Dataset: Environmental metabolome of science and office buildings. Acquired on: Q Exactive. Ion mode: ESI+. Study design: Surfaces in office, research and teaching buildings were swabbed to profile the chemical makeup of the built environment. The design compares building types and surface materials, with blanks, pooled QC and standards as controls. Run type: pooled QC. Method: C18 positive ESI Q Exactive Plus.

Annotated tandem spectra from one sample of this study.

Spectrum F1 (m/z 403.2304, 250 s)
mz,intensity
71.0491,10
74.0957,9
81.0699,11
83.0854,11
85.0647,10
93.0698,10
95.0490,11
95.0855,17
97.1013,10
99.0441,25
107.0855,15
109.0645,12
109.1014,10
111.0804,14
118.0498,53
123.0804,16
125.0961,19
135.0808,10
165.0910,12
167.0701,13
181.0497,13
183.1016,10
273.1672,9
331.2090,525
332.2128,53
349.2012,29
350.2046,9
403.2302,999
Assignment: C18H36NaO8+; most likely C18H36O8 as [M+Na]+. No structure assigned. Estimated probability 0.91.
Structure candidates for C18H36O8 [M+Na]+, most likely first: 30% CCC(C)COCCOCCOCCOCCOCCOCCC(=O)O; 30% CCCCCOCCOCCOCCOCCOCCOCCC(=O)O; 40% other

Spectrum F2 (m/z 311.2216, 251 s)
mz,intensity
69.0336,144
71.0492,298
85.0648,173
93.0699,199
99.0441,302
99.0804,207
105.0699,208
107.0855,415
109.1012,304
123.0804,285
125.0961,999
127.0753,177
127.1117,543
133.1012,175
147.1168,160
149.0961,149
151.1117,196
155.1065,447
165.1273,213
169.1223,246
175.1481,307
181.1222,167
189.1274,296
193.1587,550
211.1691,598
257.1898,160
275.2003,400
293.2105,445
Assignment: Ion formula C18H31O4+; adduct and structure open. Estimated probability 1.00.

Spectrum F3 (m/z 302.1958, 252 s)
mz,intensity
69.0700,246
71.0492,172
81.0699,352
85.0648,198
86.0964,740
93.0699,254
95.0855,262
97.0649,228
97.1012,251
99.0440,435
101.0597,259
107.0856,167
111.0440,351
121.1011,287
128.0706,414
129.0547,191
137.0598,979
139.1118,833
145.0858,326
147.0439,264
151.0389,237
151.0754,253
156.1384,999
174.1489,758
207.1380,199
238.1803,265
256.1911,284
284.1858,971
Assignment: C15H28NO5+; most likely C15H27NO5 as [M+H]+. No structure assigned. Estimated probability 0.75.

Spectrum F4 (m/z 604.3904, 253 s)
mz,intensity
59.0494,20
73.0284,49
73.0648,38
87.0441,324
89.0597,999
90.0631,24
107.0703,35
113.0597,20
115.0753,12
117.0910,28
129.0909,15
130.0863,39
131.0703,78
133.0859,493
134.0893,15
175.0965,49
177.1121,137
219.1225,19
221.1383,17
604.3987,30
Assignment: C27H58NO13+; most likely C27H54O13 as [M+NH4]+. No structure assigned. Estimated probability 0.96.
Structure candidates for C27H54O13 [M+NH4]+, most likely first: 29% CC(C)(C)OC(=O)CCOCCOCCOCCOCCOCCOCCOCCOCCOCCOCCO; 14% C=CCOCCOCCOCCOCCOCCOCCOCCOCCOCCOCCOCCOCCO; 8% COC(=O)CCOCCOCCOCCOCCOCCOCCOCCOCCOCCOCCOC(C)C; 49% other

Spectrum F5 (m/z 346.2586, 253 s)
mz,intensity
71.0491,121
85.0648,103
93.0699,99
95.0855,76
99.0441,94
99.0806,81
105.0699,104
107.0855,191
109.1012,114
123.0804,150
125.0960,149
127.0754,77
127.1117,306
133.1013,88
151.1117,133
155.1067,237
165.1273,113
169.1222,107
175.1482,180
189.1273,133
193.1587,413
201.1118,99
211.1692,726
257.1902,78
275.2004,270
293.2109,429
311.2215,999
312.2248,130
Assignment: C18H36NO5+; most likely C18H32O5 as [M+NH4]+. No structure assigned. Estimated probability 0.92.

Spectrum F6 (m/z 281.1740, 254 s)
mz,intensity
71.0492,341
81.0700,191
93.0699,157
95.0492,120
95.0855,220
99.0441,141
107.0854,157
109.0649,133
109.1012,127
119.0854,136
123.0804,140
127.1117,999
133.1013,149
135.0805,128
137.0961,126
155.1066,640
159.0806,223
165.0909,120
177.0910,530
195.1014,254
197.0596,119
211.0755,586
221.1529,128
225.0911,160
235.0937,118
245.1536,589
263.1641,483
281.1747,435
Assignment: Ion formula C16H25O4+; adduct and structure open. Estimated probability 0.99.

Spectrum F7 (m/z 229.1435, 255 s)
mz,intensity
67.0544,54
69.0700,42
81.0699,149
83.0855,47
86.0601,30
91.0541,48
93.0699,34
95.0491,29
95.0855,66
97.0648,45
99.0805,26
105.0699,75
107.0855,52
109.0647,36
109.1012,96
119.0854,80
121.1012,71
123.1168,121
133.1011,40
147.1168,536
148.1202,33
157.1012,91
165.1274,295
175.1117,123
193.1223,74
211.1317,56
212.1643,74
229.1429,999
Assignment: Level 3: C12H20O4 | [M+H]+ | FA 12:2;O2 or isomer.

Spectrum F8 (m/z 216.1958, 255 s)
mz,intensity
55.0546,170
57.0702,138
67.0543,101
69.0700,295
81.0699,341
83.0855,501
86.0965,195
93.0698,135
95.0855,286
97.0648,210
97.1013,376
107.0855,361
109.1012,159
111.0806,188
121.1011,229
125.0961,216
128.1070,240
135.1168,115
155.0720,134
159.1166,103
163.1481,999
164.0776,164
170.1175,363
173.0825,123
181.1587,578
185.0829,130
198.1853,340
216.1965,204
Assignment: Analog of 12-Hydroxy lauric acid (O=C(O)CCCCCCCCCCCO); mass difference -0.9840, +HN -O. Formula C12H25NO2, [M+H]+. Most simply O replaced by NH (such as acid to amide), position undetermined. The formula is firmer than the structure.
